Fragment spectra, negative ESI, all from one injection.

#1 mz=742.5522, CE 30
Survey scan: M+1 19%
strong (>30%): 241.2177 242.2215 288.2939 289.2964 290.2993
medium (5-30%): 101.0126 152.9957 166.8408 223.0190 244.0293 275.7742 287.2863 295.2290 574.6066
No confident match or formula. Retention time: 584 s.

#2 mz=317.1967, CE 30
strong (>30%): 59.0137 [C2H3O2-] 87.0091 [C3H3O3-] 99.0454 [C5H7O2-]
medium (5-30%): 79.9075 143.0720 [C7H11O3-] 152.0128 317.1985 [C16H29O6- (precursor)]
Composition C16H29O6-; not identified further. Estimated probability 0.98. Retention time: 584 s.

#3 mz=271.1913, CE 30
strong (>30%): 59.0138 [C2H3O2-] 87.0089 [C3H3O3-] 97.0666 [C6H9O-] 227.1290 [C12H19O4- (loss of C3H8)] 271.1926 [C15H27O4- (precursor)]
medium (5-30%): 258.9791
Composition C15H27O4-; not identified further. Estimated probability 0.97. Retention time: 584 s.

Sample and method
Instrument: Thermo Orbitrap ID-X Tribrid
Run type: pooled QC
Method: negative mode lipidomics, C18
This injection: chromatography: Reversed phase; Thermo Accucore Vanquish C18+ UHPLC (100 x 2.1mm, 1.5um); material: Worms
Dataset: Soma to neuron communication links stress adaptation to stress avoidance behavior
